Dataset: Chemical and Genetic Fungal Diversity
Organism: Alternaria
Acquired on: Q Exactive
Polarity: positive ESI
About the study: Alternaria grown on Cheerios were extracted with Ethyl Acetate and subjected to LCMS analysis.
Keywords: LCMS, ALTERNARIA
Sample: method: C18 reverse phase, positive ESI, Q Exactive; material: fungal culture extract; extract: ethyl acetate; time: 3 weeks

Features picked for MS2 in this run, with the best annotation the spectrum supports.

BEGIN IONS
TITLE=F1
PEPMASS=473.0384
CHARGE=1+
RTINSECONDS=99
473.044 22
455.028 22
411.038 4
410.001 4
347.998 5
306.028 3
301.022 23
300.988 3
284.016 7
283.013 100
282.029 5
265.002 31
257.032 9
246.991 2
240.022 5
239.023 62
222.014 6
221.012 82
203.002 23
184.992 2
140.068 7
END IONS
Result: Unassigned.

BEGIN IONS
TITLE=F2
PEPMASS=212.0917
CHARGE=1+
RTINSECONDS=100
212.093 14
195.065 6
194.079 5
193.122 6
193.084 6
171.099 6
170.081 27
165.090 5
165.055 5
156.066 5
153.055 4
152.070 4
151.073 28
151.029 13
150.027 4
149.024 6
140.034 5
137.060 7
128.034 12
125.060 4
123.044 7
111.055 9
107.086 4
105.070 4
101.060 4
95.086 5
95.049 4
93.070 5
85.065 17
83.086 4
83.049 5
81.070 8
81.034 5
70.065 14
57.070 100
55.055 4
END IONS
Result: Composition C10H14NO4+; not identified further. Confidence 1.00.

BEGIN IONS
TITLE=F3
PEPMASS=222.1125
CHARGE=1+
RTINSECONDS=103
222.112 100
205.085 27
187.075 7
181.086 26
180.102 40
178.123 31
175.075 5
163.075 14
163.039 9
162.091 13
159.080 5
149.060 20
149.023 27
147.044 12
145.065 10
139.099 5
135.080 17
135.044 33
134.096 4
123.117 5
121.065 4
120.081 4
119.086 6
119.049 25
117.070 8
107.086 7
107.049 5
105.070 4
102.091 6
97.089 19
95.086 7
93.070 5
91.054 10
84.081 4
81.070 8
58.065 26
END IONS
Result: Peaks explained: 180.102 C10H14NO2+, 135.044 C8H7O2+. Composition C12H16NO3+; not identified further. Confidence 1.00.

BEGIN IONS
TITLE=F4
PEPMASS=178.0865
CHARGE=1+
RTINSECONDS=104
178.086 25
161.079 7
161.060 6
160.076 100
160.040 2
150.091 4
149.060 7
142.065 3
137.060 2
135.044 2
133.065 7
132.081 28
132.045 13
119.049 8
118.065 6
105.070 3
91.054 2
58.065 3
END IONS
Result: Assigned ions: 160.076 C10H10NO+, 132.081 C9H10N+. Composition C10H12NO2+; not identified further. Confidence 1.00.
Possible structures for C10H11NO2 [M+H]+ (probability): 5-Hydroxytryptophol, OCCc1c[nH]c2ccc(O)cc12 0.11; 2-(1H-indol-3-yl)ethane-1,1-diol, OC(O)Cc1c[nH]c2ccccc12 0.04; something else 0.85

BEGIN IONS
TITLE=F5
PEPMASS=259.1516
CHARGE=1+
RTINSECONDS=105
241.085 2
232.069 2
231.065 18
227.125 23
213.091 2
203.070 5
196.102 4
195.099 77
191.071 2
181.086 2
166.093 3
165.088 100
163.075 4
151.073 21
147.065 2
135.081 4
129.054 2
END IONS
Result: Fragment formulas: 227.125 C8H15N6O2+, 195.099 C7H11N6O+, 165.088 C6H9N6+. C9H19N6O3+; most likely C9H18N6O3 as [M+H]+. No structure assigned. Confidence 0.96.
Possible structures for C9H18N6O3 [M+H]+ (probability): COCNc1nc(NCOC)nc(NCOC)n1 0.45; COCNc1nc(N)nc(N(COC)COC)n1 0.24; something else 0.31

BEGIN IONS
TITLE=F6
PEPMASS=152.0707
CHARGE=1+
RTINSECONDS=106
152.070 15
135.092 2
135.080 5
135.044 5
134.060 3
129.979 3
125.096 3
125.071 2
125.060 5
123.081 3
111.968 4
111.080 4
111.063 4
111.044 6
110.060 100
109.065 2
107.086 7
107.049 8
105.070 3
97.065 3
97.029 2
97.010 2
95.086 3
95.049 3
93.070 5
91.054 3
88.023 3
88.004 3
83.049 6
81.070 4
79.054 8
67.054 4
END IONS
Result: Main product ions: 111.044 C6H7O2+, 110.060 C6H8NO+, 107.049 C7H7O+, 93.070 C7H9+, 83.049 C5H7O+, 79.054 C6H7+. Composition C8H10NO2+; not identified further. Confidence 1.00.

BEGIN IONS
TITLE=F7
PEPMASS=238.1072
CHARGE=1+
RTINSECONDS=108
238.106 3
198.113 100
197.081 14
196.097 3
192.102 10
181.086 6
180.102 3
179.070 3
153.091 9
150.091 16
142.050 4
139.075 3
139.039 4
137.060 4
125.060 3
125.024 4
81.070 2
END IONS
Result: Peaks explained: 197.081 C10H13O4+, 192.102 C11H14NO2+, 181.086 C10H13O3+, 153.091 C9H13O2+, 150.091 C9H12NO+. C12H16NO4+; most likely C12H15NO4 as [M+H]+. No structure assigned. Confidence 0.99.

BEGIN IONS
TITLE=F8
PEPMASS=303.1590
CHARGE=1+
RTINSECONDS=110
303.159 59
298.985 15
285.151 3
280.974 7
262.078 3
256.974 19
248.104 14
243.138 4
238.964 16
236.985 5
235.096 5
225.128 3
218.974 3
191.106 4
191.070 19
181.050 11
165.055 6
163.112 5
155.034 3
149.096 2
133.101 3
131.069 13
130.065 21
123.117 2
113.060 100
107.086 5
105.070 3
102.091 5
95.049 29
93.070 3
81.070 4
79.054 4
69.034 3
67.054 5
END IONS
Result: Fragment formulas: 191.070 C11H11O3+, 181.050 C9H9O4+, 165.055 C9H9O3+, 113.060 C6H9O2+, 95.049 C6H7O+, 67.054 C5H7+. Composition C18H23O4+; not identified further. Confidence 0.97.
Possible structures for C18H22O4 [M+H]+ (probability): prosolanapyrone III, CC=CC=CCCCCC=Cc1cc(OC)c(C=O)c(=O)o1 0.09; Solanapyrone A, COc1cc(C2C(C)C=CC3CCCCC32)oc(=O)c1C=O 0.09; C=C1CCC(=C(C)C)CC1CC1=C(O)C(=O)C(OC)=CC1=O 0.03; something else 0.79

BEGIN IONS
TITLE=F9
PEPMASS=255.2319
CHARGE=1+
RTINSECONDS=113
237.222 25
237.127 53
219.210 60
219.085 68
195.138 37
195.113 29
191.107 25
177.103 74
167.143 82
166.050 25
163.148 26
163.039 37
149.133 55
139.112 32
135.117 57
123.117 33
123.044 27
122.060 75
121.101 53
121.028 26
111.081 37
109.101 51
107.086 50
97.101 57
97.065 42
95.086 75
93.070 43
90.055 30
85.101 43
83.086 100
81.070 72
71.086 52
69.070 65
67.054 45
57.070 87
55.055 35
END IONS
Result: Composition C16H31O2+; not identified further. Confidence 0.99.

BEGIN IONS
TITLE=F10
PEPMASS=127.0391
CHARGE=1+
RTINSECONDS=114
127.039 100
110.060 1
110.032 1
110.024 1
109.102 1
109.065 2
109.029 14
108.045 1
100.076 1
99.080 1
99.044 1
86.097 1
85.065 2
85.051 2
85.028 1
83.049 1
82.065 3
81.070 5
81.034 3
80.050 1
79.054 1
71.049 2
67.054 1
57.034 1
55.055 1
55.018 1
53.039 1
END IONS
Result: Composition C6H7O3+; not identified further. Confidence 1.00.

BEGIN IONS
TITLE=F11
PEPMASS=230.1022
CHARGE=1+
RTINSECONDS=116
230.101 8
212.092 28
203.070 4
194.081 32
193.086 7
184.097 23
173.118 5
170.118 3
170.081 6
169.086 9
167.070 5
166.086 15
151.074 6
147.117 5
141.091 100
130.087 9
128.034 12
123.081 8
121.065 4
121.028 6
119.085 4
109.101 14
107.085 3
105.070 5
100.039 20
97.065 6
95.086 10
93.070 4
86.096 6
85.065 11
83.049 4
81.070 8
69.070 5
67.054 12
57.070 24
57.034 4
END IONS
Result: Fragment formulas: 194.081 C10H12NO3+, 141.091 C8H13O2+. C10H16NO5+; most likely C10H15NO5 as [M+H]+. No structure assigned. Confidence 0.81.

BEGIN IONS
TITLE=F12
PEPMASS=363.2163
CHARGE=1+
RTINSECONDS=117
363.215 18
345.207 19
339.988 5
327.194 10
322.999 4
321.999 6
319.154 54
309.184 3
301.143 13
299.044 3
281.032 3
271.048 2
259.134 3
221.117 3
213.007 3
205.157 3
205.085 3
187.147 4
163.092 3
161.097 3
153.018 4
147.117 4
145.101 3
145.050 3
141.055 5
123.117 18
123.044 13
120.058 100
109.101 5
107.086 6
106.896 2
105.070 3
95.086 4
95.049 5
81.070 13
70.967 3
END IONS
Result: Composition C21H31O5+; not identified further. Confidence 0.99.

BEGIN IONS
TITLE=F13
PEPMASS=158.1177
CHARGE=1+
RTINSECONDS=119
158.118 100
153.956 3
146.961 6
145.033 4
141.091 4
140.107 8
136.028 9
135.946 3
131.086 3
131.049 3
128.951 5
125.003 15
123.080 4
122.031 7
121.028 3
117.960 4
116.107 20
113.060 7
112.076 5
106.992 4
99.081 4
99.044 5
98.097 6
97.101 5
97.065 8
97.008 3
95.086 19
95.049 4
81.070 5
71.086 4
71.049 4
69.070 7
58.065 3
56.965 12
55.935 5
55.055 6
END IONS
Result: Main product ions: 116.107 C6H14NO+, 95.086 C7H11+. Composition C8H16NO2+; not identified further. Confidence 0.92.

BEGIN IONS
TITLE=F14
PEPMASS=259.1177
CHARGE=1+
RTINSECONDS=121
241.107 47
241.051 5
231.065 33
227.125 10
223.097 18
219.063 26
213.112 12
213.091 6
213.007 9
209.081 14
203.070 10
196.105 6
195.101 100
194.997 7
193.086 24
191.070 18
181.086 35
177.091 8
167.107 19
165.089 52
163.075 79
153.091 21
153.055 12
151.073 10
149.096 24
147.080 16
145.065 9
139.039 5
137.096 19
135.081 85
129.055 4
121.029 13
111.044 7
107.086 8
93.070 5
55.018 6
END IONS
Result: C12H19O6+; most likely C12H18O6 as [M+H]+. No structure assigned. Confidence 0.95.

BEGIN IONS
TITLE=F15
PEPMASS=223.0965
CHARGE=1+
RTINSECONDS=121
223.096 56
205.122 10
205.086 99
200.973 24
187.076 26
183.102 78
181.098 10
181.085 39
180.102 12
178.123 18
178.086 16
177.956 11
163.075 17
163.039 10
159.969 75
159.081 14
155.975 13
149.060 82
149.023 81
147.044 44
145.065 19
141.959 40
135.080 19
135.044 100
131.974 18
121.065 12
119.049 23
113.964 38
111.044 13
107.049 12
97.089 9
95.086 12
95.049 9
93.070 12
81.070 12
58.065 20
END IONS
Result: C12H15O4+; most likely C12H14O4 as [M+H]+. No structure assigned. Confidence 0.96.

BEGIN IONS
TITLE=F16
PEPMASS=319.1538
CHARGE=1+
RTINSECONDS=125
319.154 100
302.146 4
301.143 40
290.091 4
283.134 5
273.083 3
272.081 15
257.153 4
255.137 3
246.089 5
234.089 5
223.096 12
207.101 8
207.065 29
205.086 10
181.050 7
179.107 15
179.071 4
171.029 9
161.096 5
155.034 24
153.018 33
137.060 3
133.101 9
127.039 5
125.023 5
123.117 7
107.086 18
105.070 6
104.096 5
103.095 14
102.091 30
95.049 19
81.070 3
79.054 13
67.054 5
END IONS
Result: C18H23O5+; most likely C18H22O5 as [M+H]+. No structure assigned. Confidence 0.92.

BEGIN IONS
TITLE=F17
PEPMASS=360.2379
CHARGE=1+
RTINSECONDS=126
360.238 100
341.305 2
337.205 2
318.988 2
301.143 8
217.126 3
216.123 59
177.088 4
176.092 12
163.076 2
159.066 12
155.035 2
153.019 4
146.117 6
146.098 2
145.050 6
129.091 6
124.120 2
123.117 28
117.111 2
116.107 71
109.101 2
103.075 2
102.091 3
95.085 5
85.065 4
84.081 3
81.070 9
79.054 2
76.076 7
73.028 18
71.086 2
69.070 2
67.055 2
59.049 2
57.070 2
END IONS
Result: C18H34NO6+; most likely C18H33NO6 as [M+H]+. No structure assigned. Confidence 0.91.

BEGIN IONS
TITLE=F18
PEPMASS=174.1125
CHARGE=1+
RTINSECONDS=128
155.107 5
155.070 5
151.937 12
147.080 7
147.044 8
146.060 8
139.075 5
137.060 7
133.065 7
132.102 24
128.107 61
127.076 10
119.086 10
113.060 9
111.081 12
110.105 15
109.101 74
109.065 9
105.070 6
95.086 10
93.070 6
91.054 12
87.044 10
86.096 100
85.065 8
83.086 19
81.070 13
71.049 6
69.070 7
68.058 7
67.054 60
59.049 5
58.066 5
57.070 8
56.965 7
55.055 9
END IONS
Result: Fragment formulas: 132.102 C6H14NO2+, 128.107 C7H14NO+, 86.096 C5H12N+, 83.086 C6H11+, 81.070 C6H9+, 67.054 C5H7+. Composition C8H16NO3+; not identified further. Confidence 0.99.
